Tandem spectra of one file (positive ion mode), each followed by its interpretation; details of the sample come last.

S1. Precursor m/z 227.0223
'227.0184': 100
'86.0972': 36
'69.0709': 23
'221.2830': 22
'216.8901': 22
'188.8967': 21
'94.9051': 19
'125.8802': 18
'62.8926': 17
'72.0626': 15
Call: Unknown. Retention 0.4 min.

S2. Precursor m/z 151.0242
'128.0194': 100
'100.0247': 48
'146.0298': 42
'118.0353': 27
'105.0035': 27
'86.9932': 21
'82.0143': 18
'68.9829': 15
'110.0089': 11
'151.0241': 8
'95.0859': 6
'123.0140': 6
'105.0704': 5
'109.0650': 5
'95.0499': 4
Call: Unknown. Retention 0.8 min.

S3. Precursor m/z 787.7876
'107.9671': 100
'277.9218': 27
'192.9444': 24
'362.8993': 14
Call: Unassigned. Retention 1.0 min.

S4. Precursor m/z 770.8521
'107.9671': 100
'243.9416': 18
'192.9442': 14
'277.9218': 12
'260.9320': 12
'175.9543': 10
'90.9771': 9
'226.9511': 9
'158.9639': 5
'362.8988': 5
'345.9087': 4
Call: Unknown. Retention 0.9 min.

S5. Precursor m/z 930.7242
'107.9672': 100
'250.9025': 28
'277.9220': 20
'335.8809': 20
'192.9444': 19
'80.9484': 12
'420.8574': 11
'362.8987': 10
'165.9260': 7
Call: No confident match or formula. Retention 1.0 min.

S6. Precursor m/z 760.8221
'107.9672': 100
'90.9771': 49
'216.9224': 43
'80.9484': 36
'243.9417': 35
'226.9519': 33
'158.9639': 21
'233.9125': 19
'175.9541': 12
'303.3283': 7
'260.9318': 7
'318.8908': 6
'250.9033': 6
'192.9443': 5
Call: Unknown. Retention 0.9 min.

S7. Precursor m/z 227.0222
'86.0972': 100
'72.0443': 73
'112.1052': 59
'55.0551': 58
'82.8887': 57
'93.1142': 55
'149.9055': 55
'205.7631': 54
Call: No confident match or formula. Retention 1.1 min.

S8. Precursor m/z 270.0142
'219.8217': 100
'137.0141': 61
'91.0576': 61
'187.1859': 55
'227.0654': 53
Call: Not annotated. Retention 0.2 min.

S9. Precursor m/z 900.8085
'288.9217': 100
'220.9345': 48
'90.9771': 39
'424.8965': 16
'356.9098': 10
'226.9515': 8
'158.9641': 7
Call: Unassigned. Retention 0.9 min.

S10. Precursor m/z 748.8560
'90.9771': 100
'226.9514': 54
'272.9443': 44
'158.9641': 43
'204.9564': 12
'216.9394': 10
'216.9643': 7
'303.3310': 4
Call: No annotation. Retention 0.9 min.

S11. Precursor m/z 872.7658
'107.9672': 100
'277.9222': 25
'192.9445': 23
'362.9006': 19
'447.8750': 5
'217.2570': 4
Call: Unassigned. Retention 1.1 min.

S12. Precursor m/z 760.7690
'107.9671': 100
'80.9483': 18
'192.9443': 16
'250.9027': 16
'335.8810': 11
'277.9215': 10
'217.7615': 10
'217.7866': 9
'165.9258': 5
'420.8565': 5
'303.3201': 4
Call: Unassigned. Retention 1.0 min.

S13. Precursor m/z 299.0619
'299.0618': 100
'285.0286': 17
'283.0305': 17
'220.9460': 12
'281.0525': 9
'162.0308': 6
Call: Unassigned. Retention 0.4 min.

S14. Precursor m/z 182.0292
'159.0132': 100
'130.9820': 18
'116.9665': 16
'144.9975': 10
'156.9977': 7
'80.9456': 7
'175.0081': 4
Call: No confident match or formula. Retention 1.0 min.

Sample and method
Species: Mastigocladus laminosus SAG 4.840
Acquired on: Q Exactive HF
Material: culture supernatant
Extract: solid phase extraction
Setting: shaking flask culture
Dataset: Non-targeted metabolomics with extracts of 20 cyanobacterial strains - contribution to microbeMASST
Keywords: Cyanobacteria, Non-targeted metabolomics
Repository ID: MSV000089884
